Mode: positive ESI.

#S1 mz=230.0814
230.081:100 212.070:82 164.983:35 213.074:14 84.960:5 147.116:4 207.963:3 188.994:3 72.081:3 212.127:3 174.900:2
Likely formula C13H11NO3 ([M+H]+, ion C13H12NO3+). RT 0.4 min.
Fragment ions: m/z 212.070 C13H10NO2+ loss of H2O | m/z 230.081 C13H12NO3+ precursor

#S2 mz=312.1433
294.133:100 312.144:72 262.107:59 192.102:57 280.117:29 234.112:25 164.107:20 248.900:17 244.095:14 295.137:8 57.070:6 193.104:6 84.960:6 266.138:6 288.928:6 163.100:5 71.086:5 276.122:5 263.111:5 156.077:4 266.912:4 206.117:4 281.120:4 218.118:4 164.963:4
C15H22NO6+ fits the precursor and fragments; [M+H]+ of C15H21NO6. Structure not assigned. RT 0.4 min.
Fragment ions: m/z 57.070 C4H9+ | m/z 71.086 C5H11+ | m/z 164.107 C10H14NO+ loss of C5H8O5 | m/z 192.102 C11H14NO2+ loss of C4H8O4 | m/z 206.117 C12H16NO2+ loss of C3H6O4 | m/z 234.112 C13H16NO3+ loss of C2H6O3 | m/z 244.095 C14H14NO3+ loss of CH8O3 | m/z 262.107 C14H16NO4+ loss of CH6O2 | m/z 266.138 C14H20NO4+ loss of CH2O2 | m/z 276.122 C15H18NO4+ loss of 2 H2O | m/z 280.117 C14H18NO5+ loss of CH4O | m/z 294.133 C15H20NO5+ loss of H2O | m/z 312.144 C15H22NO6+ precursor

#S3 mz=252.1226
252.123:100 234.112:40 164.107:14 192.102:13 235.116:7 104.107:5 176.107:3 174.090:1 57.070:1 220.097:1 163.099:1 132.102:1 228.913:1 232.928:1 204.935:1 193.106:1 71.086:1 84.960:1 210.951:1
Likely formula C13H17NO4 ([M+H]+, ion C13H18NO4+). RT 0.4 min.
Possible structures for C13H17NO4 [M+H]+ (probability): 0.05 methyl 2-hydroxy-2-(3-morpholin-4-ylphenyl)acetate, COC(=O)C(O)c1cccc(N2CCOCC2)c1 | 0.05 methyl 2-hydroxy-2-(2-morpholin-4-ylphenyl)acetate, COC(=O)C(O)c1ccccc1N1CCOCC1 | 0.90 none of these
Fragment ions: m/z 104.107 C5H14NO+ loss of C8H4O3 | m/z 164.107 C10H14NO+ loss of C3H4O3 | m/z 176.107 C11H14NO+ loss of C2H4O3 | m/z 192.102 C11H14NO2+ loss of C2H4O2 | m/z 234.112 C13H16NO3+ loss of H2O | m/z 252.123 C13H18NO4+ precursor

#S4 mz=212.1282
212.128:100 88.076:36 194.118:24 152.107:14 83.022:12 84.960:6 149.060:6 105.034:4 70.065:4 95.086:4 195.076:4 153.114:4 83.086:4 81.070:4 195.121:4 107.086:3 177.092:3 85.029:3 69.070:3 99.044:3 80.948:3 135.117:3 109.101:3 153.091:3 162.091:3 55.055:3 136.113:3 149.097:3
The ion is C11H18NO3+. RT 0.4 min.
Fragment ions: m/z 55.055 C4H7+ loss of C7H11NO3 | m/z 69.070 C5H9+ loss of C6H9NO3 | m/z 70.065 C4H8N+ loss of C7H10O3 | m/z 81.070 C6H9+ loss of C5H9NO3 | m/z 83.086 C6H11+ loss of C5H7NO3 | m/z 88.076 C4H10NO+ loss of C7H8O2 | m/z 95.086 C7H11+ loss of C4H7NO3 | m/z 99.044 C5H7O2+ loss of C6H11NO | m/z 105.034 C7H5O+ loss of C4H13NO2 | m/z 107.086 C8H11+ loss of C3H7NO3 | m/z 109.101 C8H13+ loss of C3H5NO3 | m/z 135.117 C10H15+ loss of CH3NO3 | m/z 136.113 C9H14N+ loss of C2H4O3 | m/z 149.060 C9H9O2+ loss of C2H9NO | m/z 149.097 C10H13O+ loss of CH5NO2 | m/z 152.107 C9H14NO+ loss of C2H4O2 | m/z 153.091 C9H13O2+ loss of C2H5NO | m/z 162.091 C10H12NO+ loss of CH6O2 | m/z 177.092 C11H13O2+ loss of H2O + NH3 | m/z 194.118 C11H16NO2+ loss of H2O | m/z 212.128 C11H18NO3+ precursor

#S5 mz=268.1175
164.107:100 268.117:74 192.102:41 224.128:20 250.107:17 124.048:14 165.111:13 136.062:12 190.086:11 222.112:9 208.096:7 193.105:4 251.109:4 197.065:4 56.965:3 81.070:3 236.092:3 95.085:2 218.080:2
Likely formula C13H17NO5 ([M+H]+, ion C13H18NO5+). RT 0.4 min.
Fragment ions: m/z 164.107 C10H14NO+ loss of C3H4O4 | m/z 190.086 C11H12NO2+ loss of C2H6O3 | m/z 192.102 C11H14NO2+ loss of C2H4O3 | m/z 208.096 C11H14NO3+ loss of C2H4O2 | m/z 222.112 C12H16NO3+ loss of CH2O2 | m/z 224.128 C12H18NO3+ loss of CO2 | m/z 250.107 C13H16NO4+ loss of H2O | m/z 268.117 C13H18NO5+ precursor

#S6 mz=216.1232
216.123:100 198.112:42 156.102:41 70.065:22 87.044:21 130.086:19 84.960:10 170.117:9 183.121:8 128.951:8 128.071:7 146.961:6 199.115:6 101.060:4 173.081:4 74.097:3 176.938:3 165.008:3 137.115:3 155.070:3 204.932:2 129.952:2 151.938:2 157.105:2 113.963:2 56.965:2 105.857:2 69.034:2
Likely formula C10H17NO4 ([M+H]+, ion C10H18NO4+). RT 0.3 min.
Fragment ions: m/z 69.034 C4H5O+ loss of C6H13NO3 | m/z 70.065 C4H8N+ loss of C6H10O4 | m/z 74.097 C4H12N+ loss of C6H6O4 | m/z 87.044 C4H7O2+ loss of C6H11NO2 | m/z 101.060 C5H9O2+ loss of C5H9NO2 | m/z 128.071 C6H10NO2+ loss of C4H8O2 | m/z 130.086 C6H12NO2+ loss of C4H6O2 | m/z 155.070 C8H11O3+ loss of C2H7NO | m/z 156.102 C8H14NO2+ loss of C2H4O2 | m/z 170.117 C9H16NO2+ loss of CH2O2 | m/z 173.081 C8H13O4+ loss of C2H5N | m/z 198.112 C10H16NO3+ loss of H2O | m/z 216.123 C10H18NO4+ precursor

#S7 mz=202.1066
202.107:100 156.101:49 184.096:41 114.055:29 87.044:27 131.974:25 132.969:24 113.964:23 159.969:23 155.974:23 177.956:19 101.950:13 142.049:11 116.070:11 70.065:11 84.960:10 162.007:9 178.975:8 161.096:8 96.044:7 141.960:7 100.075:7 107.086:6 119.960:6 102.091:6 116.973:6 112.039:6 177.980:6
Likely formula C9H15NO4 ([M+H]+, ion C9H16NO4+). Class: Carboxylic acids and derivatives. RT 0.3 min.
Fragment ions: m/z 70.065 C4H8N+ loss of C5H8O4 | m/z 87.044 C4H7O2+ loss of C5H9NO2 | m/z 96.044 C5H6NO+ loss of C4H10O3 | m/z 100.075 C5H10NO+ loss of C4H6O3 | m/z 102.091 C5H12NO+ loss of C4H4O3 | m/z 107.086 C8H11+ loss of CH5NO4 | m/z 112.039 C5H6NO2+ loss of C4H10O2 | m/z 114.055 C5H8NO2+ loss of C4H8O2 | m/z 116.070 C5H10NO2+ loss of C4H6O2 | m/z 142.049 C6H8NO3+ loss of C3H8O | m/z 156.101 C8H14NO2+ loss of CH2O2 | m/z 184.096 C9H14NO3+ loss of H2O | m/z 202.107 C9H16NO4+ precursor

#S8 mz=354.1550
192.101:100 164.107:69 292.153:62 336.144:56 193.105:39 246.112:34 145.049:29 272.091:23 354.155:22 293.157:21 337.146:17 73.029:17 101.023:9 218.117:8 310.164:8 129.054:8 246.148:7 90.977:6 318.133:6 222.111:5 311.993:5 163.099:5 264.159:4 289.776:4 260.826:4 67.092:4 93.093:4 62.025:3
Likely formula C17H23NO7 ([M+H]+, ion C17H24NO7+). RT 0.6 min.
Fragment ions: m/z 73.029 C3H5O2+ | m/z 101.023 C4H5O3+ | m/z 129.054 C6H9O3+ | m/z 145.049 C6H9O4+ | m/z 164.107 C10H14NO+ loss of C7H10O6 | m/z 192.101 C11H14NO2+ loss of C6H10O5 | m/z 218.117 C13H16NO2+ loss of C4H8O5 | m/z 222.111 C12H16NO3+ loss of C5H8O4 | m/z 246.112 C14H16NO3+ loss of C3H8O4 | m/z 246.148 C15H20NO2+ loss of C2H4O5 | m/z 264.159 C15H22NO3+ loss of C2H2O4 | m/z 272.091 C15H14NO4+ loss of C2H10O3 | m/z 292.153 C16H22NO4+ loss of CH2O3 | m/z 310.164 C16H24NO5+ loss of CO2 | m/z 318.133 C17H20NO5+ loss of 2 H2O | m/z 336.144 C17H22NO6+ loss of H2O | m/z 354.155 C17H24NO7+ precursor

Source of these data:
Organism: Mus musculus
Mass spectrometer: Q Exactive
Study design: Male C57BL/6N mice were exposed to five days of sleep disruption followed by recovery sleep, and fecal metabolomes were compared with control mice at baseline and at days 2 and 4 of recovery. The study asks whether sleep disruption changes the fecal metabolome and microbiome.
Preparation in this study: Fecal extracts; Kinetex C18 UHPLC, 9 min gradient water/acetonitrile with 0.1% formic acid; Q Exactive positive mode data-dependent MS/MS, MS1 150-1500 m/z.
This injection: run type: standard; method: C18 UHPLC, Q Exactive, positive mode; strain: C57BL/6N; material: feces
Data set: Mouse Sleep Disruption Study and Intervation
